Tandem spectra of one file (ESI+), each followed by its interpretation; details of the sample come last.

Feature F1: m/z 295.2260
[81.070, 31] [C6H9+]
[93.070, 31] [C7H9+]
[95.086, 32] [C7H11+]
[99.080, 20] [C6H11O+]
[107.086, 22] [C8H11+]
[109.101, 23] [C8H13+]
[121.101, 19] [C9H13+]
[151.112, 35] [C10H15O+]
[277.216, 80] [C18H29O2+ loss of H2O]
[295.226, 100] [C18H31O3+ (precursor)]
-> The ion is C18H31O3+. It comes off at 5.6 min.

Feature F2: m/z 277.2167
[79.054, 48] [C6H7+]
[81.070, 37] [C6H9+]
[93.070, 87] [C7H9+]
[95.086, 32] [C7H11+]
[107.086, 65] [C8H11+]
[121.101, 61] [C9H13+]
[135.117, 59] [C10H15+]
[149.133, 33] [C11H17+]
[165.054, 25]
[277.216, 100] [C18H29O2+ (precursor)]
-> The ion is C18H29O2+. It comes off at 5.6 min.

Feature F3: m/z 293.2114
[81.070, 12] [C6H9+]
[93.070, 8] [C7H9+]
[95.049, 21] [C6H7O+]
[95.085, 10] [C7H11+]
[109.101, 8] [C8H13+]
[149.096, 10] [C10H13O+]
[151.111, 16] [C10H15O+]
[163.112, 8] [C11H15O+]
[275.201, 13] [C18H27O2+ loss of H2O]
[293.211, 100] [C18H29O3+ (precursor)]
-> The ion is C18H29O3+. Class: Fatty Acyls. It comes off at 5.6 min.

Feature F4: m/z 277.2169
[79.055, 37] [C6H7+]
[81.070, 41] [C6H9+]
[93.070, 61] [C7H9+]
[95.086, 25] [C7H11+]
[107.086, 50] [C8H11+]
[121.101, 44] [C9H13+]
[133.101, 27] [C10H13+]
[135.117, 47] [C10H15+]
[149.133, 26] [C11H17+]
[277.217, 100] [C18H29O2+ (precursor)]
-> The ion is C18H29O2+. It comes off at 5.6 min.

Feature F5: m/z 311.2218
[81.070, 13] [C6H9+]
[95.086, 13] [C7H11+]
[97.101, 14] [C7H13+]
[101.060, 17] [C5H9O2+]
[107.086, 11] [C8H11+]
[109.101, 12] [C8H13+]
[111.044, 29] [C6H7O2+]
[125.096, 12] [C8H13O+]
[129.054, 16] [C6H9O3+]
[293.211, 100] [C18H29O3+ loss of H2O]
-> The ion is C18H31O4+. It comes off at 5.7 min.

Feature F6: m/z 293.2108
[81.070, 40] [C6H9+]
[93.070, 31] [C7H9+]
[95.049, 47] [C6H7O+]
[95.086, 36] [C7H11+]
[107.086, 43] [C8H11+]
[125.096, 74] [C8H13O+]
[149.096, 37] [C10H13O+]
[151.112, 57] [C10H15O+]
[275.201, 40] [C18H27O2+ loss of H2O]
[293.212, 100] [C18H29O3+ (precursor)]
-> The ion is C18H29O3+. It comes off at 5.8 min.

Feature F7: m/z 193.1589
[93.070, 20] [C7H9+]
[95.049, 20] [C6H7O+ loss of C7H14]
[95.086, 21] [C7H11+ loss of C6H10O]
[107.086, 32] [C8H11+ loss of C5H10O]
[109.065, 45] [C7H9O+ loss of C6H12]
[119.086, 25] [C9H11+ loss of C4H10O]
[133.101, 35] [C10H13+ loss of C3H8O]
[135.117, 58] [C10H15+ loss of C3H6O]
[175.148, 51] [C13H19+ loss of H2O]
[193.159, 100] [C13H21O+ (precursor)]
-> The ion is C13H21O+. It comes off at 5.8 min.
Chance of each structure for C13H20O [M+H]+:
- Ionone, CC(=O)C=CC1C(C)=CCCC1(C)C (40%)
- 6,10-dimethylundeca-3,5,7-trien-2-one, CC(=O)C=CC=C(C)C=CCC(C)C (5%)
- not listed (55%)

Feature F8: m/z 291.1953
[79.054, 14] [C6H7+]
[81.070, 9] [C6H9+]
[93.070, 12] [C7H9+]
[107.086, 17] [C8H11+]
[109.101, 11] [C8H13+]
[151.112, 12] [C10H15O+]
[165.091, 100] [C10H13O2+]
[193.122, 11] [C12H17O2+ loss of C6H10O]
[245.190, 15] [C17H25O+ loss of CH2O2]
[291.195, 28] [C18H27O3+ (precursor)]
-> The ion is C18H27O3+. It comes off at 5.8 min.

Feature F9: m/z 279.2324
[79.054, 15] [C6H7+]
[81.070, 99] [C6H9+]
[93.070, 32] [C7H9+]
[95.086, 100] [C7H11+]
[107.085, 24] [C8H11+]
[109.065, 16] [C7H9O+]
[109.101, 35] [C8H13+]
[121.101, 24] [C9H13+]
[123.117, 18] [C9H15+]
[279.232, 39] [C18H31O2+ (precursor)]
-> The ion is C18H31O2+. Class: Fatty Acyls. It comes off at 5.8 min.

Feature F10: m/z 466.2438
[83.049, 4] [C5H7O+]
[101.060, 14] [C5H9O2+]
[111.044, 34] [C6H7O2+]
[129.055, 28] [C6H9O3+]
[147.065, 15] [C6H11O4+]
[197.117, 7] [C11H17O3+]
[215.128, 23] [C11H19O4+]
[301.201, 100] [C16H29O5+]
[386.296, 36]
[449.217, 29] [C24H33O8+ loss of NH3]
-> C24H36NO8+; most likely C24H32O8 as [M+NH4]+. No structure assigned. It comes off at 6.0 min.

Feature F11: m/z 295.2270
[81.070, 55] [C6H9+]
[93.070, 70] [C7H9+]
[95.086, 48] [C7H11+]
[99.080, 40] [C6H11O+]
[107.086, 40] [C8H11+]
[121.101, 37] [C9H13+]
[135.117, 47] [C10H15+]
[161.132, 34] [C12H17+]
[179.143, 100] [C12H19O+]
[277.217, 57] [C18H29O2+ loss of H2O]
-> C18H31O3+; most likely C18H30O3 as [M+H]+. No structure assigned. It comes off at 6.0 min.

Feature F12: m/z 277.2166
[79.054, 49] [C6H7+]
[81.070, 49] [C6H9+]
[93.070, 99] [C7H9+]
[95.086, 36] [C7H11+]
[107.086, 74] [C8H11+]
[121.101, 65] [C9H13+]
[135.117, 81] [C10H15+]
[149.133, 24] [C11H17+]
[179.143, 26] [C12H19O+ loss of C6H10O]
[277.216, 100] [C18H29O2+ (precursor)]
-> The ion is C18H29O2+. It comes off at 6.0 min.

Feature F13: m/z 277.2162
[79.054, 46] [C6H7+]
[81.034, 50] [C5H5O+]
[81.070, 55] [C6H9+]
[93.070, 69] [C7H9+]
[95.049, 52] [C6H7O+]
[105.070, 36] [C8H9+]
[107.085, 44] [C8H11+]
[133.101, 35] [C10H13+]
[151.112, 42] [C10H15O+]
[277.216, 100] [C18H29O2+ (precursor)]
-> The ion is C18H29O2+. It comes off at 6.1 min.

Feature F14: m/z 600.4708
[85.101, 20] [C6H13+]
[87.044, 7] [C4H7O2+]
[89.060, 100] [C4H9O2+]
[117.091, 5] [C6H13O2+]
[133.086, 40] [C6H13O3+]
[177.112, 14] [C8H17O4+]
[257.248, 4] [C16H33O2+]
[301.274, 4] [C18H37O3+]
[415.254, 4] [C18H39O10+]
[583.443, 7] [C30H63O10+ loss of NH3]
-> Formula C30H62O10, ion [M+NH4]+. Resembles Polidocanol (C(CCCCCC)CCCCCOCCOCCOCCOCCOCCOCCOCCOCCOCCO) but not peak for peak; possibly an isomer. Chain, branch and double-bond positions are not determined. Compound class: Organooxygen compounds. It comes off at 6.2 min.

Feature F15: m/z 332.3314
[91.054, 6] [C7H7+]
[117.070, 5] [C9H9+]
[119.086, 100] [C9H11+]
[212.237, 16] [C14H30N+]
[214.254, 1]
[332.331, 30] [C23H42N+ (precursor)]
-> The ion is C23H42N+. Class: Benzene and substituted derivatives. It comes off at 6.2 min.

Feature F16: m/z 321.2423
[79.054, 11] [C6H7+]
[81.034, 15] [C5H5O+]
[81.070, 19] [C6H9+]
[93.070, 21] [C7H9+]
[95.049, 23] [C6H7O+]
[95.086, 14] [C7H11+]
[105.070, 10] [C8H9+]
[107.085, 12] [C8H11+]
[151.112, 24] [C10H15O+]
[321.242, 100] [C20H33O3+ (precursor)]
-> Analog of FA 18:3;O; mass difference +26.0157, +C2H2. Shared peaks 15, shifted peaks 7. Likely C20H32O3, observed as [M+H]+. Reads as C2H2 more (two carbons and a double bond). Treat the relationship as a lead only. It comes off at 6.2 min.

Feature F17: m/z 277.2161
[79.054, 34] [C6H7+]
[81.070, 41] [C6H9+]
[93.070, 79] [C7H9+]
[95.086, 35] [C7H11+]
[105.070, 26] [C8H9+]
[107.085, 44] [C8H11+]
[121.101, 25] [C9H13+]
[135.117, 29] [C10H15+]
[149.133, 23] [C11H17+]
[277.216, 100] [C18H29O2+ (precursor)]
-> The ion is C18H29O2+. It comes off at 6.2 min.

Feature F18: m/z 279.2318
[81.070, 100] [C6H9+]
[93.070, 32] [C7H9+]
[95.086, 100] [C7H11+]
[107.086, 27] [C8H11+]
[109.101, 59] [C8H13+]
[121.101, 35] [C9H13+]
[123.117, 34] [C9H15+]
[169.123, 25] [C10H17O2+]
[261.221, 24] [C18H29O+ loss of H2O]
[279.232, 91] [C18H31O2+ (precursor)]
-> The ion is C18H31O2+. Class: Fatty Acyls. It comes off at 6.3 min.

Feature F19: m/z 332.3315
[91.054, 68] [C7H7+]
[119.086, 27] [C9H11+]
[212.237, 3] [C14H30N+]
[240.269, 37] [C16H34N+ loss of C7H8]
[332.331, 100] [C23H42N+ (precursor)]
-> [M]+ of C23H42N: Benzyl-dimethyl-tetradecylammonium, CCCCCCCCCCCCCC[N+](C)(C)Cc1ccccc1, or an isomer much like it. Class: Benzene and substituted derivatives. It comes off at 6.4 min.
Chance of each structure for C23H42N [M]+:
- Benzyl-dimethyl-tetradecylammonium, CCCCCCCCCCCCCC[N+](C)(C)Cc1ccccc1 (97%)
- not listed (3%)

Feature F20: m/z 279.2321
[79.054, 29] [C6H7+]
[81.070, 100] [C6H9+]
[83.086, 24] [C6H11+]
[93.070, 41] [C7H9+]
[95.086, 86] [C7H11+]
[107.086, 39] [C8H11+]
[109.101, 31] [C8H13+]
[121.101, 61] [C9H13+]
[135.117, 44] [C10H15+]
[279.232, 60] [C18H31O2+ (precursor)]
-> The ion is C18H31O2+. Class: Fatty Acyls. It comes off at 6.4 min.

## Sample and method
Study organism: Homo sapiens
MS platform: Q Exactive
Study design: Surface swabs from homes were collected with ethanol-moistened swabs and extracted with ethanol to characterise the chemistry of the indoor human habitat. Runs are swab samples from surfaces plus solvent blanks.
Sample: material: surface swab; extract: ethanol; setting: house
Study: Homechem LCMS data
MassIVE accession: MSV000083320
